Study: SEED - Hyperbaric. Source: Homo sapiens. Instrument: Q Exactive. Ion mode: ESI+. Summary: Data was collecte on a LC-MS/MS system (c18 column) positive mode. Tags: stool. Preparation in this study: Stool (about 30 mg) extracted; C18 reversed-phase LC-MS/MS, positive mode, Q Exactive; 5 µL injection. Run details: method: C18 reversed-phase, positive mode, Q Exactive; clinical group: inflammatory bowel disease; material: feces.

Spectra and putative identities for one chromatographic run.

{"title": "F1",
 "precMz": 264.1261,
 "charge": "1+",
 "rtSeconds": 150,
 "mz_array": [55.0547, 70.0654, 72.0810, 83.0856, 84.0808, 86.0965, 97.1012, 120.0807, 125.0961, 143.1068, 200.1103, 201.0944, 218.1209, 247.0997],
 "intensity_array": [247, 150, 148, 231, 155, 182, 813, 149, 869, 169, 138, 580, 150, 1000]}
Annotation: Likely formula C11H21NO4S ([M+H]+, ion C11H22NO4S+). Class: Carboxylic acids and derivatives. Estimated probability 0.98.
Peak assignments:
55.0547 C4H7+
70.0654 C4H8N+ (C7H14O4S lost)
72.0810 C4H10N+ (C7H12O4S lost)
83.0856 C6H11+ (C5H11NO4S lost)
84.0808 C5H10N+ (C6H12O4S lost)
86.0965 C5H12N+ (C6H10O4S lost)
97.1012 C7H13+ (C4H9NO4S lost)
120.0807 C8H10N+ (C3H12O4S lost)
125.0961 C8H13O+ (C3H9NO3S lost)
143.1068 C8H15O2+ (C3H7NO2S lost)
200.1103 C10H18NOS+ (CH2O2 + H2O lost)
201.0944 C10H17O2S+ (CH5NO2 lost)
218.1209 C10H20NO2S+ (CH2O2 lost)
247.0997 C11H19O4S+ (NH3 lost)
Structure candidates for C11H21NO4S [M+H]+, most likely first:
0.28 8-(2-amino-2-carboxyethyl)sulfanyloctanoic acid, NC(CSCCCCCCCC(=O)O)C(=O)O
0.05 CCCCCC(CC(=O)O)SCC(N)C(=O)O (in silico)
0.67 not listed

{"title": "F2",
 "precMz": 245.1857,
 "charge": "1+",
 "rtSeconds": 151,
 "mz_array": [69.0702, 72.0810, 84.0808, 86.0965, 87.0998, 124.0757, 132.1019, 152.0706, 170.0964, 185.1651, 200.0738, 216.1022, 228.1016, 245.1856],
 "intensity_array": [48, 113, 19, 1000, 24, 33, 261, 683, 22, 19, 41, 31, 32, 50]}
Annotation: Likely formula C12H24N2O3 ([M+H]+, ion C12H25N2O3+). Class: Carboxylic acids and derivatives. Estimated probability 0.94.
Peak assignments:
69.0702 C5H9+ (C7H16N2O3 lost)
72.0810 C4H10N+ (C8H15NO3 lost)
86.0965 C5H12N+ (C7H13NO3 lost)
132.1019 C6H14NO2+ (C6H11NO lost)
245.1856 precursor
Structure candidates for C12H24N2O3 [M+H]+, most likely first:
0.11 H-Leu-Ile-OH, CCC(C)C(NC(=O)C(N)CC(C)C)C(=O)O
0.04 Leucylleucine, CC(C)CC(N)C(=O)NC(CC(C)C)C(=O)O
0.85 not listed

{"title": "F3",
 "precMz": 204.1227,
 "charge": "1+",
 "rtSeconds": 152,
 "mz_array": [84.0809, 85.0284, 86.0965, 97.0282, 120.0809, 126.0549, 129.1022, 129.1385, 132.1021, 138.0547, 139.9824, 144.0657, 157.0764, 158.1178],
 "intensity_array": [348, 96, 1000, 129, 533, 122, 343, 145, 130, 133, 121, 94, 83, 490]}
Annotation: Ion formula C9H18NO4+; adduct and structure open. Class: Carboxylic acids and derivatives. Estimated probability 1.00.
Peak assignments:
84.0809 C5H10N+ (C4H8O4 lost)
85.0284 C4H5O2+ (C5H13NO2 lost)
86.0965 C5H12N+ (C4H6O4 lost)
97.0282 C5H5O2+ (C4H13NO2 lost)
120.0809 C8H10N+ (CH8O4 lost)
126.0549 C6H8NO2+ (C3H10O2 lost)
132.1021 C6H14NO2+ (C3H4O2 lost)
138.0547 C7H8NO2+ (C2H10O2 lost)
144.0657 C6H10NO3+ (C3H8O lost)
158.1178 C8H16NO2+ (CH2O2 lost)

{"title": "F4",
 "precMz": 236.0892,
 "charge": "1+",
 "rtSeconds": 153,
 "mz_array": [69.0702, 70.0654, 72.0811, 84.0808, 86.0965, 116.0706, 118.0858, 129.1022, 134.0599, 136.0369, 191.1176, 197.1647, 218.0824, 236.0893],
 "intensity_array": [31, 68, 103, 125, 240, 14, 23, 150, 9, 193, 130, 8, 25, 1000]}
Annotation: Likely formula C10H15NO4 ([M+Na]+, ion C10H15NNaO4+). Another ion of the same compound would help confirm this. Estimated probability 0.90.
Peak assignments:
69.0702 C5H9+ (C5H6NNaO4 lost)
70.0654 C4H8N+ (C6H7NaO4 lost)
72.0811 C4H10N+ (C6H5NaO4 lost)
84.0808 C5H10N+ (C5H5NaO4 lost)
86.0965 C5H12N+ (C5H3NaO4 lost)
116.0706 C5H10NO2+ (C5H5NaO2 lost)
118.0858 C5H12NO2+ (C5H3NaO2 lost)
136.0369 C5H7NNaO2+ (C5H8O2 lost)
236.0893 precursor

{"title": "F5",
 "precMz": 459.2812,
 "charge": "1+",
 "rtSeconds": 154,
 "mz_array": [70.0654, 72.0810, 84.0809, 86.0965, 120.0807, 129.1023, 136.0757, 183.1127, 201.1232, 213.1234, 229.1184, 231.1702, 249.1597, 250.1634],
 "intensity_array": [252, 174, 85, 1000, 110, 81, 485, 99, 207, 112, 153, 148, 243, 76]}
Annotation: Likely formula C21H38N4O7 ([M+H]+, ion C21H39N4O7+). Estimated probability 0.95.
Peak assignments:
70.0654 C4H8N+
72.0810 C4H10N+
84.0809 C5H10N+
86.0965 C5H12N+
120.0807 C8H10N+
129.1023 C6H13N2O+
136.0757 C8H10NO+
183.1127 C9H15N2O2+
201.1232 C9H17N2O3+
213.1234 C10H17N2O3+
229.1184 C10H17N2O4+
231.1702 C11H23N2O3+
249.1597 C14H21N2O2+
Structure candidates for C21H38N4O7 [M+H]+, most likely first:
0.16 CC(C)CC(NC(=O)C(NC(=O)C(N)CCC(=O)O)C(C)C)C(=O)NC(C(=O)O)C(C)C (in silico)
0.84 not listed

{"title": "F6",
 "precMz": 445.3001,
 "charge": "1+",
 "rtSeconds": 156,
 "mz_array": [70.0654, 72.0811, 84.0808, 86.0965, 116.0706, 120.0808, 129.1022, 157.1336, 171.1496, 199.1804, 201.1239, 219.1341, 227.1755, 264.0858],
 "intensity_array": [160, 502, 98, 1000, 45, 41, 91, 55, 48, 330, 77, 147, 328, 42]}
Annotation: Likely formula C21H40N4O6 ([M+H]+, ion C21H41N4O6+). Estimated probability 0.97.
Peak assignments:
70.0654 C4H8N+
72.0811 C4H10N+
84.0808 C5H10N+
86.0965 C5H12N+
116.0706 C5H10NO2+
120.0808 C8H10N+
129.1022 C6H13N2O+
157.1336 C8H17N2O+
171.1496 C9H19N2O+
199.1804 C11H23N2O+
201.1239 C9H17N2O3+
219.1341 C9H19N2O4+
227.1755 C12H23N2O2+

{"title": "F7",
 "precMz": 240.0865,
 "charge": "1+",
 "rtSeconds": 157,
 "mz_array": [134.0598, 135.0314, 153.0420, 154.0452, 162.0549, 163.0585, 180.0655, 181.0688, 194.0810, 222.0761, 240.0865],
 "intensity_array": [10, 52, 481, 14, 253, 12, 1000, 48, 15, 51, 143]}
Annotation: Likely formula C11H13NO5 ([M+H]+, ion C11H14NO5+). Class: Carboxylic acids and derivatives. Estimated probability 1.00.
Peak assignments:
153.0420 C7H7NO3+•
162.0549 C9H8NO2+ (C2H6O3 lost)
180.0655 C9H10NO3+ (C2H4O2 lost)
222.0761 C11H12NO4+ (H2O lost)
240.0865 precursor
Structure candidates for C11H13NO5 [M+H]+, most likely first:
0.20 COC(=O)C(C)Nc1cc(C(=O)O)ccc1O (in silico)
0.80 not listed

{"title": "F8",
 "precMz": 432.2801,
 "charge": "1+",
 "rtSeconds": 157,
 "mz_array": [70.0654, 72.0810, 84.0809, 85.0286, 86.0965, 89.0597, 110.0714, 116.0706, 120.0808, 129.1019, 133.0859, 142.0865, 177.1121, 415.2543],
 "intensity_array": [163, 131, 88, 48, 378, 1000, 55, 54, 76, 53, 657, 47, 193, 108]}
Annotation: Ion formula C18H42NO10+; adduct and structure open. Class: Organooxygen compounds. Estimated probability 1.00.
Peak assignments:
85.0286 C4H5O2+
89.0597 C4H9O2+
133.0859 C6H13O3+
177.1121 C8H17O4+
415.2543 C18H39O10+ (NH3 lost)

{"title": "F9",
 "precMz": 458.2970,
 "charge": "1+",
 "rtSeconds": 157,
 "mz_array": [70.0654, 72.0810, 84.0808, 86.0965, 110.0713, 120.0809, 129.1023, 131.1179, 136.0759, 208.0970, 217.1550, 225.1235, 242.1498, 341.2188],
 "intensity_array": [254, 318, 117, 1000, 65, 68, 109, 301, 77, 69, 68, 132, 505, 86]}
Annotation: Likely formula C21H39N5O6 ([M+H]+, ion C21H40N5O6+). Class: Polypeptides. Estimated probability 0.98.
Peak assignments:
70.0654 C4H8N+
72.0810 C4H10N+
84.0808 C5H10N+
86.0965 C5H12N+
110.0713 C5H8N3+
120.0809 C8H10N+
129.1023 C6H13N2O+
131.1179 C6H15N2O+
136.0759 C8H10NO+
208.0970 C11H14NO3+
217.1550 C10H21N2O3+
225.1235 C11H17N2O3+
242.1498 C11H20N3O3+
341.2188 C16H29N4O4+ (C5H11NO2 lost)
Structure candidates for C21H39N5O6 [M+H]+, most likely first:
0.06 CCC(C)C(N)C(=O)NC(CCC(N)=O)C(=O)NC(C(=O)NC(C(=O)O)C(C)C)C(C)C (in silico)
0.04 CC(C)CC(N)C(=O)NC(CCC(N)=O)C(=O)NC(C(=O)NC(C(=O)O)C(C)C)C(C)C (in silico)
0.90 not listed

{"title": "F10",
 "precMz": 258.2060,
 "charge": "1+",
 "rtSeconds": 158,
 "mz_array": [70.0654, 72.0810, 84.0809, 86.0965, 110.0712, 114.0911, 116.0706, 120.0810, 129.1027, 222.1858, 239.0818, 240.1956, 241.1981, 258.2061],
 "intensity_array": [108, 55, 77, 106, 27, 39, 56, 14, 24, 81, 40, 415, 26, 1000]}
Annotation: Likely formula C14H27NO3 ([M+H]+, ion C14H28NO3+). Estimated probability 0.84.
Peak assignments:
70.0654 C4H8N+ (C10H20O3 lost)
72.0810 C4H10N+ (C10H18O3 lost)
84.0809 C5H10N+ (C9H18O3 lost)
86.0965 C5H12N+ (C9H16O3 lost)
114.0911 C6H12NO+ (C8H16O2 lost)
116.0706 C5H10NO2+ (C9H18O lost)
222.1858 C14H24NO+ (2 H2O lost)
240.1956 C14H26NO2+ (H2O lost)
258.2061 precursor
Structure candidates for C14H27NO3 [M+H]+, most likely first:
0.15 CC1NC(CCCCCCCC(=O)O)CCC1O
0.85 not listed

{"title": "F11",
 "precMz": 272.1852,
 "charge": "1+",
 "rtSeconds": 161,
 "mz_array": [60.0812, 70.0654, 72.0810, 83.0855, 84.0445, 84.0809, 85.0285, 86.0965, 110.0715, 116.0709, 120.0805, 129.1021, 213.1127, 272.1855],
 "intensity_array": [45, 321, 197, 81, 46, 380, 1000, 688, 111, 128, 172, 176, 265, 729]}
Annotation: acylcarnitine; CAR 7:1; C14H25NO4; [M+H]+.
Peak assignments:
60.0812 C3H10N+
70.0654 C4H8N+
72.0810 C4H10N+
83.0855 C6H11+ (C8H15NO4 lost)
84.0445 C4H6NO+ (C10H20O3 lost)
84.0809 C5H10N+ (C9H16O4 lost)
85.0285 C4H5O2+ (C10H21NO2 lost)
86.0965 C5H12N+ (C9H14O4 lost)
116.0709 C5H10NO2+ (C9H16O2 lost)
120.0805 C8H10N+ (C6H16O4 lost)
213.1127 C11H17O4+ (C3H9N lost)
272.1855 precursor

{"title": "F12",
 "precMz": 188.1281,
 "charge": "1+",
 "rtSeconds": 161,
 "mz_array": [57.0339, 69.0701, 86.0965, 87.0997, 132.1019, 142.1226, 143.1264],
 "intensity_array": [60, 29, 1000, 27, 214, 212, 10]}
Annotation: Likely formula C9H17NO3 ([M+H]+, ion C9H18NO3+). Class: Carboxylic acids and derivatives. Estimated probability 0.98.
Peak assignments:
57.0339 C3H5O+ (C6H13NO2 lost)
86.0965 C5H12N+ (C4H6O3 lost)
132.1019 C6H14NO2+ (C3H4O lost)
142.1226 C8H16NO+ (CH2O2 lost)
Structure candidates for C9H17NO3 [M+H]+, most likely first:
0.22 4-methyl-2-(propanoylamino)pentanoic acid, CCC(=O)NC(CC(C)C)C(=O)O
0.78 not listed

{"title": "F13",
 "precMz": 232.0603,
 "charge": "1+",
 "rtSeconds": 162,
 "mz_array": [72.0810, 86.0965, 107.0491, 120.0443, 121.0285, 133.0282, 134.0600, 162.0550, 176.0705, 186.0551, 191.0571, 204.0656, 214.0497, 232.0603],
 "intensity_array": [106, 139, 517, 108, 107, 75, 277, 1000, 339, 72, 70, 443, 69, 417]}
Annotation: Ion formula C12H10NO4+; adduct and structure open. Estimated probability 0.98.
Peak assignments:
107.0491 C7H7O+ (C5H3NO3 lost)
120.0443 C7H6NO+ (C5H4O3 lost)
121.0285 C7H5O2+ (C5H5NO2 lost)
133.0282 C8H5O2+ (C4H5NO2 lost)
134.0600 C8H8NO+ (C4H2O3 lost)
162.0550 C9H8NO2+ (C3H2O2 lost)
176.0705 C10H10NO2+ (C2O2 lost)
186.0551 C11H8NO2+ (CH2O2 lost)
204.0656 C11H10NO3+ (CO lost)
214.0497 C12H8NO3+ (H2O lost)
232.0603 precursor

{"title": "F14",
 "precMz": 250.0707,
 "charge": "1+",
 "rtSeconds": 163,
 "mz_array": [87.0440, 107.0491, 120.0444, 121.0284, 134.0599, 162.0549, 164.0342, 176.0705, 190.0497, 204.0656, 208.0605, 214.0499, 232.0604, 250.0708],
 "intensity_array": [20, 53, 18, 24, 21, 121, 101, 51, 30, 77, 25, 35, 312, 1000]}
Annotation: Likely formula C12H11NO5 ([M+H]+, ion C12H12NO5+). Estimated probability 0.86.
Peak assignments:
87.0440 C4H7O2+ (C8H5NO3 lost)
107.0491 C7H7O+ (C5H5NO4 lost)
120.0444 C7H6NO+ (C5H6O4 lost)
121.0284 C7H5O2+ (C5H7NO3 lost)
134.0599 C8H8NO+ (C4H4O4 lost)
162.0549 C9H8NO2+ (C3H4O3 lost)
164.0342 C8H6NO3+ (C4H6O2 lost)
176.0705 C10H10NO2+ (C2H2O3 lost)
190.0497 C10H8NO3+ (C2H4O2 lost)
204.0656 C11H10NO3+ (CH2O2 lost)
208.0605 C10H10NO4+ (C2H2O lost)
214.0499 C12H8NO3+ (2 H2O lost)
232.0604 C12H10NO4+ (H2O lost)
250.0708 precursor

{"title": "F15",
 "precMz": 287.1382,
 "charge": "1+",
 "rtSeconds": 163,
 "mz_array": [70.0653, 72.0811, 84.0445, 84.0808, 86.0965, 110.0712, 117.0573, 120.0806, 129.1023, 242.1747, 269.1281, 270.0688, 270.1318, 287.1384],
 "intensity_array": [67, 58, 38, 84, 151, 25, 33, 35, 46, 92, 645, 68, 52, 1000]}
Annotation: Tentative composition C16H19N2O3+. Estimated probability 0.84.
Peak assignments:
70.0653 C4H8N+
72.0811 C4H10N+
84.0445 C4H6NO+
84.0808 C5H10N+
86.0965 C5H12N+
120.0806 C8H10N+ (C8H9NO3 lost)
129.1023 C6H13N2O+ (C10H6O2 lost)
269.1281 C16H17N2O2+ (H2O lost)
287.1384 precursor
Structure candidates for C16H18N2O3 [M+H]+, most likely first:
0.10 Pilosine, Cn1cncc1CC1COC(=O)C1C(O)c1ccccc1
0.90 not listed

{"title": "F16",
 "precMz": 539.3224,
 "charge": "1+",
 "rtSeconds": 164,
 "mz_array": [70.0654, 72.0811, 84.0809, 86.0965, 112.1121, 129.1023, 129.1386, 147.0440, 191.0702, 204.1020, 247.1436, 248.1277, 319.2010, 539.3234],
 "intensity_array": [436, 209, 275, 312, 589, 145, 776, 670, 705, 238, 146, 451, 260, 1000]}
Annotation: Likely formula C30H42N4O5 ([M+H]+, ion C30H43N4O5+). Estimated probability 0.92.
Peak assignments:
70.0654 C4H8N+
72.0811 C4H10N+
84.0809 C5H10N+
86.0965 C5H12N+
112.1121 C7H14N+
129.1023 C6H13N2O+
129.1386 C7H17N2+
147.0440 C9H7O2+
191.0702 C11H11O3+
204.1020 C12H14NO2+
247.1436 C14H19N2O2+
248.1277 C14H18NO3+
319.2010 C18H27N2O3+
539.3234 precursor

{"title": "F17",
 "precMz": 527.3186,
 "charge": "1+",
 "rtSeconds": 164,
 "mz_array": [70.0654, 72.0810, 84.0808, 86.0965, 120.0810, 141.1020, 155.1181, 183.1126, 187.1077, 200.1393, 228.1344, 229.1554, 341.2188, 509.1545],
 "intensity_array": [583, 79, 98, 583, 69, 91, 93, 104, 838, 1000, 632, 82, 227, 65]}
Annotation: Likely formula C24H42N6O7 ([M+H]+, ion C24H43N6O7+). Class: Polypeptides. Estimated probability 0.94.
Peak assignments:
70.0654 C4H8N+
72.0810 C4H10N+
84.0808 C5H10N+
86.0965 C5H12N+
120.0810 C8H10N+
141.1020 C7H13N2O+
155.1181 C8H15N2O+
183.1126 C9H15N2O2+
187.1077 C8H15N2O3+
200.1393 C9H18N3O2+
228.1344 C10H18N3O3+
229.1554 C11H21N2O3+
341.2188 C16H29N4O4+ (C8H14N2O3 lost)

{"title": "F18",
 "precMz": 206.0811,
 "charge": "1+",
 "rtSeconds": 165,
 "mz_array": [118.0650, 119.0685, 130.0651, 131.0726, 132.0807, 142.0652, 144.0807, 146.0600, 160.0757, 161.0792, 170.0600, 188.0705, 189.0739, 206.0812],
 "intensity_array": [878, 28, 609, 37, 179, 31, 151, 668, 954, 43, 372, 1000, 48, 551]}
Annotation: C11H11NO3, seen as [M+H]+. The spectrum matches Indolelactic acid, O=C(O)C(O)Cc1c[nH]c2ccccc12 (MSI level 2).
Peak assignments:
118.0650 C8H8N+ (C3H4O3 lost)
130.0651 C9H8N+ indolylmethyl (quinolinium)
132.0807 C9H10N+ (C2H2O3 lost)
142.0652 C10H8N+ (CH2O2 + H2O lost)
144.0807 C10H10N+ (CH2O3 lost)
146.0600 C9H8NO+ (C2H4O2 lost)
160.0757 C10H10NO+ (CH2O2 lost)
170.0600 C11H8NO+ (2 H2O lost)
188.0705 C11H10NO2+ (H2O lost)
206.0812 precursor

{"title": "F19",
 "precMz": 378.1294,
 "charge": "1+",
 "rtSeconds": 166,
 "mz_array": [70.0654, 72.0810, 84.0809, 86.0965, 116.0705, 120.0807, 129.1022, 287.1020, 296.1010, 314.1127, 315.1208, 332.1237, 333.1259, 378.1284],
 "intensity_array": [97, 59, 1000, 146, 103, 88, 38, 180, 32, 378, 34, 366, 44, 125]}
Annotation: Ion C17H20N3O7+; neutral C17H19N3O7, RDBE 10; structure open.
Peak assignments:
70.0654 C4H8N+
72.0810 C4H10N+
84.0809 C5H10N+
86.0965 C5H12N+
116.0705 C5H10NO2+
120.0807 C8H10N+
287.1020 C15H15N2O4+ (C2H5NO3 lost)
314.1127 C16H16N3O4+ (CH2O2 + H2O lost)
332.1237 C16H18N3O5+ (CH2O2 lost)
378.1284 precursor

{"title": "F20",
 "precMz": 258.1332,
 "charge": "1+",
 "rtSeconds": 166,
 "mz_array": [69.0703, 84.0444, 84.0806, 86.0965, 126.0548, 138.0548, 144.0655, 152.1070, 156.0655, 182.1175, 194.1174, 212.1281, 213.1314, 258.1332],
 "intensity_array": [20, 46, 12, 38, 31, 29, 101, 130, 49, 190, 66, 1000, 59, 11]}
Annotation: Likely formula C12H19NO5 ([M+H]+, ion C12H20NO5+). Class: Carboxylic acids and derivatives. Estimated probability 0.92.
Peak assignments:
84.0444 C4H6NO+ (C8H14O4 lost)
144.0655 C6H10NO3+ (C6H10O2 lost)
152.1070 C9H14NO+ (C3H6O4 lost)
156.0655 C7H10NO3+ (C5H10O2 lost)
182.1175 C10H16NO2+ (C2H4O3 lost)
194.1174 C11H16NO2+ (CH2O2 + H2O lost)
212.1281 C11H18NO3+ (CH2O2 lost)
258.1332 precursor

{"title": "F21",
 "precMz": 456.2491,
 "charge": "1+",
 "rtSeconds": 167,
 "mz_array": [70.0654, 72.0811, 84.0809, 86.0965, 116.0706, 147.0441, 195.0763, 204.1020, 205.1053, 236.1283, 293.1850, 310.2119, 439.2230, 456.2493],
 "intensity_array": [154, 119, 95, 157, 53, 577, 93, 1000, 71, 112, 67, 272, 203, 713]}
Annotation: Ion formula C25H34N3O5+; adduct and structure open. Class: Cinnamic acids and derivatives. Estimated probability 1.00.
Peak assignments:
70.0654 C4H8N+
72.0811 C4H10N+
84.0809 C5H10N+
86.0965 C5H12N+
116.0706 C5H10NO2+
147.0441 C9H7O2+
195.0763 C9H11N2O3+
204.1020 C12H14NO2+
236.1283 C13H18NO3+
293.1850 C16H25N2O3+ (C9H9NO2 lost)
310.2119 C16H28N3O3+ (C9H6O2 lost)
439.2230 C25H31N2O5+ (NH3 lost)
456.2493 precursor

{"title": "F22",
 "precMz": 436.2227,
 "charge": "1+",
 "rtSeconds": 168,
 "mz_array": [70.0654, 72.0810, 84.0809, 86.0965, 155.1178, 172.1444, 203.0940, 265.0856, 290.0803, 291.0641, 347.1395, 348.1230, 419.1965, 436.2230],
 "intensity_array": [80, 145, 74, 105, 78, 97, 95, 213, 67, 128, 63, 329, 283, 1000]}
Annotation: Likely formula C25H29N3O4 ([M+H]+, ion C25H30N3O4+). Estimated probability 0.94.
Peak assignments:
70.0654 C4H8N+
72.0810 C4H10N+
84.0809 C5H10N+
86.0965 C5H12N+
155.1178 C8H15N2O+
172.1444 C8H18N3O+
203.0940 C12H13NO2+•
265.0856 C17H13O3+ (C8H17N3O lost)
290.0803 C18H12NO3+ (C7H18N2O lost)
347.1395 C21H19N2O3+ (C4H11NO lost)
348.1230 C21H18NO4+ (C4H12N2 lost)
419.1965 C25H27N2O4+ (NH3 lost)
436.2230 precursor
Structure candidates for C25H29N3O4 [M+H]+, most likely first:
0.19 Cadabicine, O=C1C=Cc2ccc(O)c(c2)Oc2ccc(cc2)C=CC(=O)NCCCNCCCCN1
0.06 O=C1C=Cc2ccc(cc2)Oc2cc(ccc2O)C=CC(=O)NCCCNCCCCN1 (in silico)
0.75 not listed

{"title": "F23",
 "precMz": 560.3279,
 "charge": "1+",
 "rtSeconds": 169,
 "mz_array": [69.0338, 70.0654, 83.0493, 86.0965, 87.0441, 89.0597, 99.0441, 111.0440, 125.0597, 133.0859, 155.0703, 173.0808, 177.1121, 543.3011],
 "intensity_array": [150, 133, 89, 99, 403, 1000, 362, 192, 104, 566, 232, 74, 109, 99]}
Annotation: Likely formula C24H46O13 ([M+NH4]+, ion C24H50NO13+). Estimated probability 0.98.
Peak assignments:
69.0338 C4H5O+
83.0493 C5H7O+
87.0441 C4H7O2+
89.0597 C4H9O2+
99.0441 C5H7O2+
111.0440 C6H7O2+
125.0597 C7H9O2+
133.0859 C6H13O3+
155.0703 C8H11O3+
173.0808 C8H13O4+
177.1121 C8H17O4+
543.3011 C24H47O13+ (NH3 lost)

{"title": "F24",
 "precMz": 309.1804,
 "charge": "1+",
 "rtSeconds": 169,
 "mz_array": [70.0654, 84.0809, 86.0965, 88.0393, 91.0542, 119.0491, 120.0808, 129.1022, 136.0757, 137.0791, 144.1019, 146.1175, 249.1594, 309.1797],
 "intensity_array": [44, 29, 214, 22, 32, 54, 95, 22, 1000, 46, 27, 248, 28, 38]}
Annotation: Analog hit: H-Tyr-Leu-OH | CC(C)CC(NC(=O)C(N)Cc1ccc(O)cc1)C(=O)O | [M+H]+ | delta +14.0157 | +CH2. That gives C16H24N2O4 ([M+H]+). Probably one more CH2 (methylated form or homolog); the site is not known. The scaffold is a hypothesis.
Peak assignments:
70.0654 C4H8N+
84.0809 C5H10N+
86.0965 C5H12N+
91.0542 C7H7+
119.0491 C8H7O+ (C8H18N2O3 lost)
120.0808 C8H10N+ (C8H15NO4 lost)
129.1022 C6H13N2O+ (C10H12O3 lost)
136.0757 C8H10NO+ (C8H15NO3 lost)
144.1019 C7H14NO2+ (C9H11NO2 lost)
146.1175 C7H16NO2+ (C9H9NO2 lost)
249.1594 C14H21N2O2+ (C2H4O2 lost)
309.1797 precursor

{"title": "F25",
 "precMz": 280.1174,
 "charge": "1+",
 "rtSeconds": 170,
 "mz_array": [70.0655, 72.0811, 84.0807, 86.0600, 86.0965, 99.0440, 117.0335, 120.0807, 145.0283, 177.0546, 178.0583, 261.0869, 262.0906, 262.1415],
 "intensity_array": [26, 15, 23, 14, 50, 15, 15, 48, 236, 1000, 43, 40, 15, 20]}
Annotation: Ion formula C14H18NO5+; adduct and structure open. Estimated probability 0.96.
Peak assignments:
86.0965 C5H12N+ (C9H6O5 lost)
120.0807 C8H10N+ (C6H8O5 lost)
145.0283 C9H5O2+ (C5H13NO3 lost)
177.0546 C10H9O3+ (C4H9NO2 lost)

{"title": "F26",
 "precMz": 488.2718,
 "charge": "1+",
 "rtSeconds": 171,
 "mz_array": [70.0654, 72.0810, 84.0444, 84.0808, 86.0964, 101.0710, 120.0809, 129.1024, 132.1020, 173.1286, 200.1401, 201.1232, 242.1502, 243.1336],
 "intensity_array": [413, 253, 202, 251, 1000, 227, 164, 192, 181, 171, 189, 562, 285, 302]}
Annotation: Ion formula C21H38N5O8+; adduct and structure open. Estimated probability 0.97.
Peak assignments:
70.0654 C4H8N+
72.0810 C4H10N+
84.0444 C4H6NO+
84.0808 C5H10N+
86.0964 C5H12N+
101.0710 C4H9N2O+
120.0809 C8H10N+
129.1024 C6H13N2O+
132.1020 C6H14NO2+
173.1286 C8H17N2O2+
200.1401 C9H18N3O2+
201.1232 C9H17N2O3+
242.1502 C11H20N3O3+
243.1336 C11H19N2O4+

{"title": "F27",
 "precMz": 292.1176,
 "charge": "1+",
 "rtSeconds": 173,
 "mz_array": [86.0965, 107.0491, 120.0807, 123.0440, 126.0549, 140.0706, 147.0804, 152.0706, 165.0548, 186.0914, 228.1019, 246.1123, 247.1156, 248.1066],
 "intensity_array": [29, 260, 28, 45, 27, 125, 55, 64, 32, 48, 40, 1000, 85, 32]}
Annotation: Likely formula C15H17NO5 ([M+H]+, ion C15H18NO5+). Class: Carboxylic acids and derivatives. Estimated probability 0.80.
Peak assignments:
107.0491 C7H7O+ (C8H11NO4 lost)
123.0440 C7H7O2+ (C8H11NO3 lost)
140.0706 C7H10NO2+ (C8H8O3 lost)
147.0804 C10H11O+ (C5H7NO4 lost)
152.0706 C8H10NO2+ (C7H8O3 lost)
186.0914 C12H12NO+ (C3H6O4 lost)
246.1123 C14H16NO3+ (CH2O2 lost)

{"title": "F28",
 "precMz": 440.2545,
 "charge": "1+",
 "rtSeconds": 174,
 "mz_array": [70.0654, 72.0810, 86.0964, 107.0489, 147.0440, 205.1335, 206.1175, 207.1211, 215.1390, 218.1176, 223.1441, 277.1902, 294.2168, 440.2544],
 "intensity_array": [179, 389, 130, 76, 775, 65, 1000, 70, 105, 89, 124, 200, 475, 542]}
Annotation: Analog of Dicoumaroyl Spermidine (O=C(C=Cc1ccc(O)cc1)NCCCCNCCCNC(=O)C=Cc1ccc(O)cc1); mass difference +2.0157, +H2. So [M+H]+ of C25H33N3O4. The link is tentative.
Peak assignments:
72.0810 C4H10N+
147.0440 C9H7O2+
205.1335 C12H17N2O+
206.1175 C12H16NO2+
223.1441 C12H19N2O2+
277.1902 C16H25N2O2+ (C9H9NO2 lost)
294.2168 C16H28N3O2+ (C9H6O2 lost)
440.2544 precursor

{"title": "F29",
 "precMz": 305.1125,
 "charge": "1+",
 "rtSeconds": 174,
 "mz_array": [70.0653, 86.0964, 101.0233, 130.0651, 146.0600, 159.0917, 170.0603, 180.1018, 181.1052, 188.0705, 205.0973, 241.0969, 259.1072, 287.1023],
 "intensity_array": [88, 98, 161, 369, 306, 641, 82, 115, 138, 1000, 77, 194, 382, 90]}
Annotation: C15H16N2O5, seen as [M+H]+. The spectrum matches 2-(3-carboxypropanoylamino)-3-indol-3-ylpropanoic acid, c1cccc2c(CC(N=C(O)CCC(=O)O)C(=O)O)c[nH]c12 (MSI level 2). Compound class: Organic acids and derivatives / Carboxylic acids and derivatives.
Peak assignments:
101.0233 C4H5O3+
130.0651 C9H8N+ indolylmethyl (quinolinium)
146.0600 C9H8NO+ (C6H9NO4 lost)
159.0917 C10H11N2+ tryptophan immonium
170.0603 C11H8NO+ (C4H9NO4 lost)
188.0705 C11H10NO2+ (C4H7NO3 lost)
205.0973 C11H13N2O2+ (C4H4O3 lost)
241.0969 C14H13N2O2+ (CH2O2 + H2O lost)
259.1072 C14H15N2O3+ (CH2O2 lost)
287.1023 C15H15N2O4+ (H2O lost)

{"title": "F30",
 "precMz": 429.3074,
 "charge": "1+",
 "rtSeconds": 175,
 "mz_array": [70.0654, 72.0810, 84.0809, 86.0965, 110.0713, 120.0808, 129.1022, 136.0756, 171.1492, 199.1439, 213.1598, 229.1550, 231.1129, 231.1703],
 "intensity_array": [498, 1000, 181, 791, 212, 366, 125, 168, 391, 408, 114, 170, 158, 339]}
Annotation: Likely formula C21H40N4O5 ([M+H]+, ion C21H41N4O5+). Estimated probability 0.94.
Peak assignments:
70.0654 C4H8N+
72.0810 C4H10N+
84.0809 C5H10N+
86.0965 C5H12N+
110.0713 C5H8N3+
120.0808 C8H10N+
129.1022 C6H13N2O+
136.0756 C8H10NO+
171.1492 C9H19N2O+
199.1439 C10H19N2O2+
213.1598 C11H21N2O2+
229.1550 C11H21N2O3+
231.1129 C13H15N2O2+ (C8H26N2O3 lost)
231.1703 C11H23N2O3+ (C10H18N2O2 lost)

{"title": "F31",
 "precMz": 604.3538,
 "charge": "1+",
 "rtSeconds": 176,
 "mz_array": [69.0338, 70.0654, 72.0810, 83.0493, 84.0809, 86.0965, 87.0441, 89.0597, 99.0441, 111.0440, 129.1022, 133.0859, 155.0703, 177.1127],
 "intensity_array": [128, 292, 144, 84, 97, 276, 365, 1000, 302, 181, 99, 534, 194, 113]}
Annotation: Ion formula C26H54NO14+; adduct and structure open. Estimated probability 0.97.
Peak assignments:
69.0338 C4H5O+
83.0493 C5H7O+
87.0441 C4H7O2+
89.0597 C4H9O2+
99.0441 C5H7O2+
111.0440 C6H7O2+
133.0859 C6H13O3+
155.0703 C8H11O3+
177.1127 C8H17O4+

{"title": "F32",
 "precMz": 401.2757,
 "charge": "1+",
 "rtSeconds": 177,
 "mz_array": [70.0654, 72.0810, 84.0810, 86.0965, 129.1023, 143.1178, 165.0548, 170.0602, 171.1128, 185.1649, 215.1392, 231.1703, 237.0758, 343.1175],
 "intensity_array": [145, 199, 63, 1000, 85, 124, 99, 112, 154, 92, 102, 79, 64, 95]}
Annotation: Likely formula C19H36N4O5 ([M+H]+, ion C19H37N4O5+). Class: Polypeptides. Estimated probability 0.97.
Peak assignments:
70.0654 C4H8N+
72.0810 C4H10N+
84.0810 C5H10N+
86.0965 C5H12N+
129.1023 C6H13N2O+
143.1178 C7H15N2O+
165.0548 C9H9O3+
170.0602 C11H8NO+
171.1128 C8H15N2O2+
185.1649 C10H21N2O+
215.1392 C10H19N2O3+ (C9H18N2O2 lost)
231.1703 C11H23N2O3+ (C8H14N2O2 lost)

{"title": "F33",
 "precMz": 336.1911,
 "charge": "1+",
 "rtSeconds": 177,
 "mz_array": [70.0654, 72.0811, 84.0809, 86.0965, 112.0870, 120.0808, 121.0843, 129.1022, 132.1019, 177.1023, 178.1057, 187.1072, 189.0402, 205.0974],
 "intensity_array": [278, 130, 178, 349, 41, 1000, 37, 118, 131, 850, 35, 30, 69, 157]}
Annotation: Likely formula C17H25N3O4 ([M+H]+, ion C17H26N3O4+). Estimated probability 0.96.
Peak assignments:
70.0654 C4H8N+
72.0811 C4H10N+
84.0809 C5H10N+
86.0965 C5H12N+
112.0870 C5H10N3+
120.0808 C8H10N+
129.1022 C6H13N2O+
132.1019 C6H14NO2+
177.1023 C10H13N2O+ (C7H13NO3 lost)
205.0974 C11H13N2O2+ (C6H13NO2 lost)
Structure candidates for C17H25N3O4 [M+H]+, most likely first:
0.20 Gly-Phe-Leu, CC(C)CC(NC(=O)C(Cc1ccccc1)NC(=O)CN)C(=O)O
0.06 Gly-Phe-Ile, CCC(C)C(NC(=O)C(Cc1ccccc1)NC(=O)CN)C(=O)O
0.03 Phe-Gly-Leu, CC(C)CC(NC(=O)CNC(=O)C(N)Cc1ccccc1)C(=O)O
0.71 not listed
